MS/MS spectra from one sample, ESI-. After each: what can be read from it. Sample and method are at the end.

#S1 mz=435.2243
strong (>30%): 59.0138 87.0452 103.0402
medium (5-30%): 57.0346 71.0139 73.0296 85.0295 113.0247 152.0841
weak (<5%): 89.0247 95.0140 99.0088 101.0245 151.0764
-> The ion is C20H35O10-. Confidence 1.00. Collision energy 27.5.
Peak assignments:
57.0346 C3H5O-
59.0138 C2H3O2-
71.0139 C3H3O2-
73.0296 C3H5O2-
85.0295 C4H5O2-
87.0452 C4H7O2-
101.0245 C4H5O3-
103.0402 C4H7O3-
113.0247 C5H5O3-

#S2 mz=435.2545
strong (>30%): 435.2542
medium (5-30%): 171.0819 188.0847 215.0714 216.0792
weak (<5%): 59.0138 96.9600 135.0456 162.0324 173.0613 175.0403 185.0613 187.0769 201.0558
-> Ion formula probably C28H35O4-. Confidence 0.85. Collision energy 27.5.
Peak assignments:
59.0138 C2H3O2-
135.0456 C8H7O2-
162.0324 C9H6O3-•
171.0819 C12H11O-
173.0613 C11H9O2-
175.0403 C10H7O3-
185.0613 C12H9O2-
187.0769 C12H11O2-
188.0847 C12H12O2-•
201.0558 C12H9O3-
215.0714 C13H11O3-
216.0792 C13H12O3-•
435.2542 C28H35O4- precursor

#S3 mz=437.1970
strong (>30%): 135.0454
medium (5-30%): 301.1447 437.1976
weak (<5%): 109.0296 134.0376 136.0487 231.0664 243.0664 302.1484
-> The ion is C26H29O6-. Confidence 0.98. Collision energy 27.5.
Peak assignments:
135.0454 C8H7O2-
243.0664 C14H11O4-
301.1447 C18H21O4-
437.1976 C26H29O6- precursor

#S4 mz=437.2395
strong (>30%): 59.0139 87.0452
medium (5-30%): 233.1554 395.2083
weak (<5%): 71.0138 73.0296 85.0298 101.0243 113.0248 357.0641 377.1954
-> Formula only (level 4): ion C20H37O10-; adduct uncertain. Collision energy 27.5.
Peak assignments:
59.0139 C2H3O2-
71.0138 C3H3O2-
87.0452 C4H7O2-
233.1554 C15H21O2-

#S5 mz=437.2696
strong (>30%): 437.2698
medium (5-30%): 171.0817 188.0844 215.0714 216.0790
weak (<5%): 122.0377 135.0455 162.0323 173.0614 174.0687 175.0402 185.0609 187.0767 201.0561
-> Likely formula C28H38O4 ([M-H]-, ion C28H37O4-). Confidence 0.91. Collision energy 27.5.
Peak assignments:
135.0455 C8H7O2-
162.0323 C9H6O3-•
171.0817 C12H11O-
173.0614 C11H9O2-
174.0687 C11H10O2-•
175.0402 C10H7O3-
185.0609 C12H9O2-
187.0767 C12H11O2-
188.0844 C12H12O2-•
201.0561 C12H9O3-
215.0714 C13H11O3-
216.0790 C13H12O3-•
437.2698 C28H37O4- precursor

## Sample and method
Species named by the depositors: Amorpha fruticosa
Acquired on: Q Exactive
Dataset: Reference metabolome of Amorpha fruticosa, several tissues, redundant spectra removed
